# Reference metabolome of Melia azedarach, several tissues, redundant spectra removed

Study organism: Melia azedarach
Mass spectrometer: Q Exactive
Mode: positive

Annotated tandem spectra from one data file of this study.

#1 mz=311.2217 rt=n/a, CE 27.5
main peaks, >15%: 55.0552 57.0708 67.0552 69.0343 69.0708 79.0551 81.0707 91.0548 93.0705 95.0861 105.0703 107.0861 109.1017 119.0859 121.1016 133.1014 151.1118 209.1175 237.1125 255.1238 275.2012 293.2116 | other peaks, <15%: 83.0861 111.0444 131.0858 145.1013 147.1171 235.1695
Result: Composition C18H31O4+; not identified further.
Peak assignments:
- 293.2116 C18H29O3+ (loss of H2O)
- 275.2012 C18H27O2+ (loss of 2 H2O)
- 235.1695 C15H23O2+ (loss of C3H8O2)
- 209.1175 C12H17O3+
- 151.1118 C10H15O+
- 147.1171 C11H15+
- 145.1013 C11H13+
- 133.1014 C10H13+
- 131.0858 C10H11+
- 121.1016 C9H13+
- 119.0859 C9H11+
- 111.0444 C6H7O2+
- 109.1017 C8H13+
- 107.0861 C8H11+
- 105.0703 C8H9+
- 95.0861 C7H11+
- 93.0705 C7H9+
- 91.0548 C7H7+
- 83.0861 C6H11+
- 81.0707 C6H9+
- 79.0551 C6H7+
- 69.0708 C5H9+
- 69.0343 C4H5O+
- 67.0552 C5H7+
- 57.0708 C4H9+
- 55.0552 C4H7+

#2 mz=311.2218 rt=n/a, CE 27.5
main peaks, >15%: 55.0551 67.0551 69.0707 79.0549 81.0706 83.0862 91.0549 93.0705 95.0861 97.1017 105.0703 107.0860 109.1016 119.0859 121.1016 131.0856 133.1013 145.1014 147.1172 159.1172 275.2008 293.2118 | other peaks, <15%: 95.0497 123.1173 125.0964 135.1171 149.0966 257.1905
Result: Composition C18H31O4+; not identified further. Likely class: Fatty Acyls.
Peak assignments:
- 293.2118 C18H29O3+ (loss of H2O)
- 275.2008 C18H27O2+ (loss of 2 H2O)
- 257.1905 C18H25O+ (loss of 3 H2O)
- 159.1172 C12H15+
- 149.0966 C10H13O+
- 147.1172 C11H15+
- 145.1014 C11H13+
- 135.1171 C10H15+
- 133.1013 C10H13+
- 131.0856 C10H11+
- 125.0964 C8H13O+
- 123.1173 C9H15+
- 121.1016 C9H13+
- 119.0859 C9H11+
- 109.1016 C8H13+
- 107.0860 C8H11+
- 105.0703 C8H9+
- 97.1017 C7H13+
- 95.0861 C7H11+
- 95.0497 C6H7O+
- 93.0705 C7H9+
- 91.0549 C7H7+
- 83.0862 C6H11+
- 81.0706 C6H9+
- 79.0549 C6H7+
- 69.0707 C5H9+
- 67.0551 C5H7+
- 55.0551 C4H7+

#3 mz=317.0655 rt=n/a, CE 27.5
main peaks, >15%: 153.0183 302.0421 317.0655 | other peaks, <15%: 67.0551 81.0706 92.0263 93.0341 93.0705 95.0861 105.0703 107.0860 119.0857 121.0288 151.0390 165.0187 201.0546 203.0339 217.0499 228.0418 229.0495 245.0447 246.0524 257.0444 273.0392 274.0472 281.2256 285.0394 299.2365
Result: Composition C16H13O7+; not identified further.
Peak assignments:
- 317.0655 precursor
- 302.0421 C15H10O7+•
- 285.0394 C15H9O6+ (loss of CH4O)
- 274.0472 C14H10O6+•
- 273.0392 C14H9O6+ (loss of C2H4O)
- 257.0444 C14H9O5+ (loss of C2H4O2)
- 246.0524 C13H10O5+•
- 245.0447 C13H9O5+ (loss of C3H4O2)
- 229.0495 C13H9O4+ (loss of C3H4O3)
- 228.0418 C13H8O4+•
- 217.0499 C12H9O4+
- 203.0339 C11H7O4+
- 201.0546 C12H9O3+
- 165.0187 C8H5O4+
- 153.0183 C7H5O4+
- 151.0390 C8H7O3+
- 121.0288 C7H5O2+
- 105.0703 C8H9+
- 93.0341 C6H5O+
- 92.0263 C6H4O+•
- 67.0551 C5H7+

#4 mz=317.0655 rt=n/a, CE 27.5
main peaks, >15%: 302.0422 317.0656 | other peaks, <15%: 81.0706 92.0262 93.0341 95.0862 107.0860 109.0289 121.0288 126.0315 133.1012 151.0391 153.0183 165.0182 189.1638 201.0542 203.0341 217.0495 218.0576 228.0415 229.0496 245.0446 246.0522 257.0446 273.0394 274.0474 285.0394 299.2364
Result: Composition C16H13O7+; not identified further.
Peak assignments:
- 317.0656 precursor
- 302.0422 C15H10O7+•
- 285.0394 C15H9O6+ (loss of CH4O)
- 274.0474 C14H10O6+•
- 273.0394 C14H9O6+ (loss of C2H4O)
- 257.0446 C14H9O5+ (loss of C2H4O2)
- 246.0522 C13H10O5+•
- 245.0446 C13H9O5+ (loss of C3H4O2)
- 229.0496 C13H9O4+ (loss of C3H4O3)
- 228.0415 C13H8O4+•
- 217.0495 C12H9O4+
- 203.0341 C11H7O4+
- 201.0542 C12H9O3+
- 165.0182 C8H5O4+
- 153.0183 C7H5O4+
- 151.0391 C8H7O3+
- 121.0288 C7H5O2+
- 109.0289 C6H5O2+
- 93.0341 C6H5O+
- 92.0262 C6H4O+•

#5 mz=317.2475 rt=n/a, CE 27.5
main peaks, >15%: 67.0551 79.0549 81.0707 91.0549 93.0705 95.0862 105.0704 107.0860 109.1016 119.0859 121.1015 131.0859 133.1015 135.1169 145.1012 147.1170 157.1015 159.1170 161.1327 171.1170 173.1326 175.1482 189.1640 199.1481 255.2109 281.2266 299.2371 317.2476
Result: Likely formula C21H32O2 ([M+H]+, ion C21H33O2+).
Peak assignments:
- 317.2476 precursor
- 299.2371 C21H31O+ (loss of H2O)
- 281.2266 C21H29+ (loss of 2 H2O)
- 255.2109 C19H27+ (loss of C2H6O2)
- 199.1481 C15H19+
- 189.1640 C14H21+
- 175.1482 C13H19+
- 173.1326 C13H17+
- 171.1170 C13H15+
- 161.1327 C12H17+
- 159.1170 C12H15+
- 157.1015 C12H13+
- 147.1170 C11H15+
- 145.1012 C11H13+
- 135.1169 C10H15+
- 133.1015 C10H13+
- 131.0859 C10H11+
- 121.1015 C9H13+
- 119.0859 C9H11+
- 109.1016 C8H13+
- 107.0860 C8H11+
- 105.0704 C8H9+
- 95.0862 C7H11+
- 93.0705 C7H9+
- 91.0549 C7H7+
- 81.0707 C6H9+
- 79.0549 C6H7+
- 67.0551 C5H7+
Possible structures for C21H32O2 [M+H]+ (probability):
- CC(=O)C1=CCC2C3CCC4CC(O)CCC4(C)C3CCC12C (30%)
- CC(=O)C1CC(=O)C2C3CCC4CCCCC4(C)C3CCC12C (4%)
- other (66%)

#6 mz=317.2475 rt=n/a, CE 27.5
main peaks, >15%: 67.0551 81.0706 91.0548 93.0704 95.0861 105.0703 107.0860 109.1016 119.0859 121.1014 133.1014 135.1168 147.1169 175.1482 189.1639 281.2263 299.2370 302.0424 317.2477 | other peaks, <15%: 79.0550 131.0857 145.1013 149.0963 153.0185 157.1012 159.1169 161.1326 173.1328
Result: Likely formula C21H32O2 ([M+H]+, ion C21H33O2+).
Peak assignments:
- 317.2477 precursor
- 299.2370 C21H31O+ (loss of H2O)
- 281.2263 C21H29+ (loss of 2 H2O)
- 189.1639 C14H21+
- 175.1482 C13H19+
- 173.1328 C13H17+
- 161.1326 C12H17+
- 159.1169 C12H15+
- 157.1012 C12H13+
- 149.0963 C10H13O+
- 147.1169 C11H15+
- 145.1013 C11H13+
- 135.1168 C10H15+
- 133.1014 C10H13+
- 131.0857 C10H11+
- 121.1014 C9H13+
- 119.0859 C9H11+
- 109.1016 C8H13+
- 107.0860 C8H11+
- 105.0703 C8H9+
- 95.0861 C7H11+
- 93.0704 C7H9+
- 91.0548 C7H7+
- 81.0706 C6H9+
- 79.0550 C6H7+
- 67.0551 C5H7+
Possible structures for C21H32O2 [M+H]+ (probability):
- 5beta-pregnan-3,20-dione, CC(=O)C1CCC2C3CCC4CC(=O)CCC4(C)C3CCC12C (17%)
- pregn-20-yne-3,17-diol, (3alpha,5beta,17alpha)-, C#CC1(O)CCC2C3CCC4CC(O)CCC4(C)C3CCC21C (3%)
- other (80%)

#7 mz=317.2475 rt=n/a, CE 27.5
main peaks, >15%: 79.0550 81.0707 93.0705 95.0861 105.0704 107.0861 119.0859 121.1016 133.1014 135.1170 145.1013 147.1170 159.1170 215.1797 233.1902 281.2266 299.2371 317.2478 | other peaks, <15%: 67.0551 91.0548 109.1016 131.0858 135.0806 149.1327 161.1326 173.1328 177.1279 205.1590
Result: Composition C21H33O2+; not identified further.
Peak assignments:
- 317.2478 precursor
- 299.2371 C21H31O+ (loss of H2O)
- 281.2266 C21H29+ (loss of 2 H2O)
- 233.1902 C16H25O+ (loss of C5H8O)
- 215.1797 C16H23+
- 205.1590 C14H21O+
- 177.1279 C12H17O+
- 173.1328 C13H17+
- 161.1326 C12H17+
- 159.1170 C12H15+
- 149.1327 C11H17+
- 147.1170 C11H15+
- 145.1013 C11H13+
- 135.1170 C10H15+
- 135.0806 C9H11O+
- 133.1014 C10H13+
- 131.0858 C10H11+
- 121.1016 C9H13+
- 119.0859 C9H11+
- 109.1016 C8H13+
- 107.0861 C8H11+
- 105.0704 C8H9+
- 95.0861 C7H11+
- 93.0705 C7H9+
- 91.0548 C7H7+
- 81.0707 C6H9+
- 79.0550 C6H7+
- 67.0551 C5H7+

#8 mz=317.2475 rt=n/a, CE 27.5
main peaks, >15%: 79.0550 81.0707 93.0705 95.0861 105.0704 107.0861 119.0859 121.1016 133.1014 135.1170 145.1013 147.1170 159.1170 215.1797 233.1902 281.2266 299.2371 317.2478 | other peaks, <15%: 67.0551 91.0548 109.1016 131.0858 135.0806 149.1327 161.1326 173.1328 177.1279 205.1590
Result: Composition C21H33O2+; not identified further.
Peak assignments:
- 317.2478 precursor
- 299.2371 C21H31O+ (loss of H2O)
- 281.2266 C21H29+ (loss of 2 H2O)
- 233.1902 C16H25O+ (loss of C5H8O)
- 215.1797 C16H23+
- 205.1590 C14H21O+
- 177.1279 C12H17O+
- 173.1328 C13H17+
- 161.1326 C12H17+
- 159.1170 C12H15+
- 149.1327 C11H17+
- 147.1170 C11H15+
- 145.1013 C11H13+
- 135.1170 C10H15+
- 135.0806 C9H11O+
- 133.1014 C10H13+
- 131.0858 C10H11+
- 121.1016 C9H13+
- 119.0859 C9H11+
- 109.1016 C8H13+
- 107.0861 C8H11+
- 105.0704 C8H9+
- 95.0861 C7H11+
- 93.0705 C7H9+
- 91.0548 C7H7+
- 81.0707 C6H9+
- 79.0550 C6H7+
- 67.0551 C5H7+

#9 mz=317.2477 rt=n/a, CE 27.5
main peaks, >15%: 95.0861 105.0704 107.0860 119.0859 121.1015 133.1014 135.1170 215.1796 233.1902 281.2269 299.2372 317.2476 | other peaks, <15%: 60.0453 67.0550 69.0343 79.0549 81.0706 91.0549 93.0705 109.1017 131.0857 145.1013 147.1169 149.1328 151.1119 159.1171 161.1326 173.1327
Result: Composition C21H33O2+; not identified further.
Peak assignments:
- 317.2476 precursor
- 299.2372 C21H31O+ (loss of H2O)
- 281.2269 C21H29+ (loss of 2 H2O)
- 233.1902 C16H25O+ (loss of C5H8O)
- 215.1796 C16H23+
- 173.1327 C13H17+
- 161.1326 C12H17+
- 159.1171 C12H15+
- 151.1119 C10H15O+
- 149.1328 C11H17+
- 147.1169 C11H15+
- 145.1013 C11H13+
- 135.1170 C10H15+
- 133.1014 C10H13+
- 131.0857 C10H11+
- 121.1015 C9H13+
- 119.0859 C9H11+
- 109.1017 C8H13+
- 107.0860 C8H11+
- 105.0704 C8H9+
- 95.0861 C7H11+
- 93.0705 C7H9+
- 91.0549 C7H7+
- 81.0706 C6H9+
- 79.0549 C6H7+
- 69.0343 C4H5O+
- 67.0550 C5H7+

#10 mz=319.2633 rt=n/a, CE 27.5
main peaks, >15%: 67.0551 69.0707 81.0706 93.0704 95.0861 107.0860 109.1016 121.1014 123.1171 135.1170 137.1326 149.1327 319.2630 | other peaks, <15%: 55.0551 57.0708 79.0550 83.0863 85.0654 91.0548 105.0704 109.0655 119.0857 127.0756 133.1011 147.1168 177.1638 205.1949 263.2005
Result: Composition C21H35O2+; not identified further.
Peak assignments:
- 319.2630 precursor
- 263.2005 C17H27O2+ (loss of C4H8)
- 205.1949 C15H25+
- 149.1327 C11H17+
- 147.1168 C11H15+
- 137.1326 C10H17+
- 135.1170 C10H15+
- 133.1011 C10H13+
- 127.0756 C7H11O2+
- 123.1171 C9H15+
- 121.1014 C9H13+
- 119.0857 C9H11+
- 109.1016 C8H13+
- 109.0655 C7H9O+
- 107.0860 C8H11+
- 105.0704 C8H9+
- 95.0861 C7H11+
- 93.0704 C7H9+
- 91.0548 C7H7+
- 85.0654 C5H9O+
- 83.0863 C6H11+
- 81.0706 C6H9+
- 79.0550 C6H7+
- 69.0707 C5H9+
- 67.0551 C5H7+
- 57.0708 C4H9+
- 55.0551 C4H7+

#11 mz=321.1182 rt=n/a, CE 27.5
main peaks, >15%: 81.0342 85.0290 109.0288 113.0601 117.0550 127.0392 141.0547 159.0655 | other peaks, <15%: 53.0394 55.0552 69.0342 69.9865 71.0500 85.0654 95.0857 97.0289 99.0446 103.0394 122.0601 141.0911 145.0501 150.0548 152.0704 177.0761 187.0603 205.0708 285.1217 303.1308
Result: Composition C13H21O9+; not identified further.
Peak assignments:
- 187.0603 C8H11O5+
- 177.0761 C7H13O5+
- 159.0655 C7H11O4+
- 145.0501 C6H9O4+
- 141.0911 C8H13O2+
- 141.0547 C7H9O3+
- 127.0392 C6H7O3+
- 117.0550 C5H9O3+
- 113.0601 C6H9O2+
- 109.0288 C6H5O2+
- 99.0446 C5H7O2+
- 97.0289 C5H5O2+
- 95.0857 C7H11+
- 85.0654 C5H9O+
- 85.0290 C4H5O2+
- 81.0342 C5H5O+
- 71.0500 C4H7O+
- 69.0342 C4H5O+
- 55.0552 C4H7+
- 53.0394 C4H5+

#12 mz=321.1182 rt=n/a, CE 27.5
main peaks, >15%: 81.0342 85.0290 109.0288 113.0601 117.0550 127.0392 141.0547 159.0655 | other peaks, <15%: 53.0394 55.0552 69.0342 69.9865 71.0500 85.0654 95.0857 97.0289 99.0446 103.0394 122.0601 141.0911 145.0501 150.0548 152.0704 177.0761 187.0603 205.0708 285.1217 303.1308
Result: Composition C13H21O9+; not identified further.
Peak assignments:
- 187.0603 C8H11O5+
- 177.0761 C7H13O5+
- 159.0655 C7H11O4+
- 145.0501 C6H9O4+
- 141.0911 C8H13O2+
- 141.0547 C7H9O3+
- 127.0392 C6H7O3+
- 117.0550 C5H9O3+
- 113.0601 C6H9O2+
- 109.0288 C6H5O2+
- 99.0446 C5H7O2+
- 97.0289 C5H5O2+
- 95.0857 C7H11+
- 85.0654 C5H9O+
- 85.0290 C4H5O2+
- 81.0342 C5H5O+
- 71.0500 C4H7O+
- 69.0342 C4H5O+
- 55.0552 C4H7+
- 53.0394 C4H5+

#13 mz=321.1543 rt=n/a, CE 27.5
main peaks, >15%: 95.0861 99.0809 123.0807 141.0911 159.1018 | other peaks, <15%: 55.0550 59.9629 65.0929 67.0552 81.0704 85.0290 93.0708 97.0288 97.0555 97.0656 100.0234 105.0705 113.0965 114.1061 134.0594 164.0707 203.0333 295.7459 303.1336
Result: Composition C14H25O8+; not identified further.
Peak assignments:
- 159.1018 C8H15O3+
- 141.0911 C8H13O2+
- 123.0807 C8H11O+
- 113.0965 C7H13O+
- 99.0809 C6H11O+
- 95.0861 C7H11+
- 85.0290 C4H5O2+
- 81.0704 C6H9+
- 67.0552 C5H7+

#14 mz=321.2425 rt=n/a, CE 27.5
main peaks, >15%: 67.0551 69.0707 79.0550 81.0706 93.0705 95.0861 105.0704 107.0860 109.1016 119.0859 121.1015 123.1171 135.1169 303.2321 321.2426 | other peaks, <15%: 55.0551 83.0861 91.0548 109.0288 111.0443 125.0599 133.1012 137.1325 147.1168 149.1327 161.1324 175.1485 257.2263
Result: Composition C20H33O3+; not identified further.
Peak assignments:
- 321.2426 precursor
- 303.2321 C20H31O2+ (loss of H2O)
- 257.2263 C19H29+ (loss of CH2O2 + H2O)
- 175.1485 C13H19+
- 161.1324 C12H17+
- 149.1327 C11H17+
- 147.1168 C11H15+
- 137.1325 C10H17+
- 135.1169 C10H15+
- 133.1012 C10H13+
- 125.0599 C7H9O2+
- 123.1171 C9H15+
- 121.1015 C9H13+
- 119.0859 C9H11+
- 111.0443 C6H7O2+
- 109.1016 C8H13+
- 109.0288 C6H5O2+
- 107.0860 C8H11+
- 105.0704 C8H9+
- 95.0861 C7H11+
- 93.0705 C7H9+
- 91.0548 C7H7+
- 83.0861 C6H11+
- 81.0706 C6H9+
- 79.0550 C6H7+
- 69.0707 C5H9+
- 67.0551 C5H7+
- 55.0551 C4H7+

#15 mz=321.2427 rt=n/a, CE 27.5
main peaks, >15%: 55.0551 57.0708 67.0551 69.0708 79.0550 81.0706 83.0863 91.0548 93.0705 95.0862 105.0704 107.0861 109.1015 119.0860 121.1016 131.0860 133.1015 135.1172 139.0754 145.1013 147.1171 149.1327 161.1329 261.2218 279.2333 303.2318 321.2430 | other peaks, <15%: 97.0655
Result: Composition C20H33O3+; not identified further.
Peak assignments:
- 321.2430 precursor
- 303.2318 C20H31O2+ (loss of H2O)
- 279.2333 C18H31O2+ (loss of C2H2O)
- 261.2218 C18H29O+ (loss of C2H4O2)
- 161.1329 C12H17+
- 149.1327 C11H17+
- 147.1171 C11H15+
- 145.1013 C11H13+
- 139.0754 C8H11O2+
- 135.1172 C10H15+
- 133.1015 C10H13+
- 131.0860 C10H11+
- 121.1016 C9H13+
- 119.0860 C9H11+
- 109.1015 C8H13+
- 107.0861 C8H11+
- 105.0704 C8H9+
- 97.0655 C6H9O+
- 95.0862 C7H11+
- 93.0705 C7H9+
- 91.0548 C7H7+
- 83.0863 C6H11+
- 81.0706 C6H9+
- 79.0550 C6H7+
- 69.0708 C5H9+
- 67.0551 C5H7+
- 57.0708 C4H9+
- 55.0551 C4H7+

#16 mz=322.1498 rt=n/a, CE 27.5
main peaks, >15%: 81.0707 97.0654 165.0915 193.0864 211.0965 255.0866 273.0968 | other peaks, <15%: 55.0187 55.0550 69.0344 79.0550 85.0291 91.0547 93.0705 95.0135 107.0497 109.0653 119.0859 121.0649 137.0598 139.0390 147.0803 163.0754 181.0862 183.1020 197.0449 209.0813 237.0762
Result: Likely formula C13H20O8 ([M+NH4]+, ion C13H24NO8+).
Peak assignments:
- 273.0968 C12H17O7+ (loss of CH7NO)
- 255.0866 C12H15O6+ (loss of CH9NO2)
- 237.0762 C12H13O5+ (loss of CH11NO3)
- 211.0965 C11H15O4+
- 209.0813 C11H13O4+
- 193.0864 C11H13O3+
- 183.1020 C10H15O3+
- 181.0862 C10H13O3+
- 165.0915 C10H13O2+
- 163.0754 C10H11O2+
- 147.0803 C10H11O+
- 139.0390 C7H7O3+
- 137.0598 C8H9O2+
- 121.0649 C8H9O+
- 119.0859 C9H11+
- 109.0653 C7H9O+
- 107.0497 C7H7O+
- 97.0654 C6H9O+
- 95.0135 C5H3O2+
- 93.0705 C7H9+
- 91.0547 C7H7+
- 85.0291 C4H5O2+
- 81.0707 C6H9+
- 79.0550 C6H7+
- 69.0344 C4H5O+
- 55.0550 C4H7+
- 55.0187 C3H3O+

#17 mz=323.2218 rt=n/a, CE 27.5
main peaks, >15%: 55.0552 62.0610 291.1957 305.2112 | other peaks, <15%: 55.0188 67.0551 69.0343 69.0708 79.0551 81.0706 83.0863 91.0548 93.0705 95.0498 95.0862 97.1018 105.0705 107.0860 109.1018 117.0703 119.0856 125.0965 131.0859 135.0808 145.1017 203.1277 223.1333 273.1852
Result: Composition C19H31O4+; not identified further.
Peak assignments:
- 305.2112 C19H29O3+ (loss of H2O)
- 291.1957 C18H27O3+ (loss of CH4O)
- 273.1852 C18H25O2+ (loss of CH6O2)
- 223.1333 C13H19O3+
- 203.1277 C10H19O4+
- 135.0808 C9H11O+
- 131.0859 C10H11+
- 125.0965 C8H13O+
- 119.0856 C9H11+
- 107.0860 C8H11+
- 105.0705 C8H9+
- 97.1018 C7H13+
- 95.0862 C7H11+
- 95.0498 C6H7O+
- 93.0705 C7H9+
- 91.0548 C7H7+
- 83.0863 C6H11+
- 81.0706 C6H9+
- 79.0551 C6H7+
- 69.0708 C5H9+
- 67.0551 C5H7+
- 55.0552 C4H7+

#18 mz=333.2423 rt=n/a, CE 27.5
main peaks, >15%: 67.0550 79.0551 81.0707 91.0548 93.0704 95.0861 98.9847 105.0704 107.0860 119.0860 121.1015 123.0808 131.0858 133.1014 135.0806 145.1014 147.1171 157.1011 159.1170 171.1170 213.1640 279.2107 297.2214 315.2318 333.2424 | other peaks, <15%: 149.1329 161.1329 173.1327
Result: Likely formula C21H32O3 ([M+H]+, ion C21H33O3+).
Peak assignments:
- 333.2424 precursor
- 315.2318 C21H31O2+ (loss of H2O)
- 297.2214 C21H29O+ (loss of 2 H2O)
- 279.2107 C21H27+ (loss of 3 H2O)
- 213.1640 C16H21+
- 173.1327 C13H17+
- 171.1170 C13H15+
- 161.1329 C12H17+
- 159.1170 C12H15+
- 157.1011 C12H13+
- 149.1329 C11H17+
- 147.1171 C11H15+
- 145.1014 C11H13+
- 135.0806 C9H11O+
- 133.1014 C10H13+
- 131.0858 C10H11+
- 123.0808 C8H11O+
- 121.1015 C9H13+
- 119.0860 C9H11+
- 107.0860 C8H11+
- 105.0704 C8H9+
- 95.0861 C7H11+
- 93.0704 C7H9+
- 91.0548 C7H7+
- 81.0707 C6H9+
- 79.0551 C6H7+
- 67.0550 C5H7+
Possible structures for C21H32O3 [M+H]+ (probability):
- Alfaxalone, CC(=O)C1CCC2C3CCC4CC(O)CCC4(C)C3C(=O)CC12C (17%)
- CC(=O)C1CCC2C3CCC4CC(O)CCC4(C)C3C3OC3C12C (7%)
- 5beta-dihydrodeoxycorticosterone, CC12CCC(=O)CC1CCC1C2CCC2(C)C(C(=O)CO)CCC12 (3%)
- other (73%)

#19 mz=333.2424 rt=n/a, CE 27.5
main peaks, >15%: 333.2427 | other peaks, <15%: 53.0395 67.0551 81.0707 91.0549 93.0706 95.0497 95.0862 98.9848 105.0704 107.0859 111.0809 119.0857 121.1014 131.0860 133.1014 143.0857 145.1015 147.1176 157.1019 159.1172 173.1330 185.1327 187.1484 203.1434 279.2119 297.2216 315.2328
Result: Likely formula C21H32O3 ([M+H]+, ion C21H33O3+).
Peak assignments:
- 333.2427 precursor
- 315.2328 C21H31O2+ (loss of H2O)
- 297.2216 C21H29O+ (loss of 2 H2O)
- 279.2119 C21H27+ (loss of 3 H2O)
- 203.1434 C14H19O+
- 187.1484 C14H19+
- 185.1327 C14H17+
- 173.1330 C13H17+
- 159.1172 C12H15+
- 157.1019 C12H13+
- 147.1176 C11H15+
- 145.1015 C11H13+
- 143.0857 C11H11+
- 133.1014 C10H13+
- 131.0860 C10H11+
- 121.1014 C9H13+
- 119.0857 C9H11+
- 111.0809 C7H11O+
- 107.0859 C8H11+
- 105.0704 C8H9+
- 95.0862 C7H11+
- 95.0497 C6H7O+
- 93.0706 C7H9+
- 91.0549 C7H7+
- 81.0707 C6H9+
- 67.0551 C5H7+
- 53.0395 C4H5+
Possible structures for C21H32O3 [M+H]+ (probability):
- 5beta-dihydrodeoxycorticosterone, CC12CCC(=O)CC1CCC1C2CCC2(C)C(C(=O)CO)CCC12 (9%)
- CC(=O)C1=CCC2C3CCC4CC(O)C(O)CC4(C)C3CCC12C (4%)
- other (87%)

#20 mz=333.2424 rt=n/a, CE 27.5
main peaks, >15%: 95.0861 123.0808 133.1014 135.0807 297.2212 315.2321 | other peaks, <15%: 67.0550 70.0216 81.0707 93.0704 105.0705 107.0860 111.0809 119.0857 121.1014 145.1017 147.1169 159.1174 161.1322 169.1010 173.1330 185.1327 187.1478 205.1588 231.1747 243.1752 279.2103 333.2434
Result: Likely formula C21H32O3 ([M+H]+, ion C21H33O3+).
Peak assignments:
- 333.2434 precursor
- 315.2321 C21H31O2+ (loss of H2O)
- 297.2212 C21H29O+ (loss of 2 H2O)
- 243.1752 C17H23O+ (loss of C4H10O2)
- 231.1747 C16H23O+
- 205.1588 C14H21O+
- 187.1478 C14H19+
- 185.1327 C14H17+
- 173.1330 C13H17+
- 169.1010 C13H13+
- 161.1322 C12H17+
- 159.1174 C12H15+
- 147.1169 C11H15+
- 145.1017 C11H13+
- 135.0807 C9H11O+
- 133.1014 C10H13+
- 123.0808 C8H11O+
- 121.1014 C9H13+
- 119.0857 C9H11+
- 111.0809 C7H11O+
- 107.0860 C8H11+
- 105.0705 C8H9+
- 95.0861 C7H11+
- 93.0704 C7H9+
- 81.0707 C6H9+
- 67.0550 C5H7+
Possible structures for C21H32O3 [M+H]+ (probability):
- CC=C1C(=O)CC2C3CCC4C(O)C(O)CCC4(C)C3CCC12C (6%)
- CC1CC2(C)C(=CC1=O)CCC1C2C(O)CC2(C)C1CCC2(C)O (3%)
- CC=C1C(=O)CC2C3CCC4CC(O)C(O)CC4(C)C3CCC12C (3%)
- other (88%)
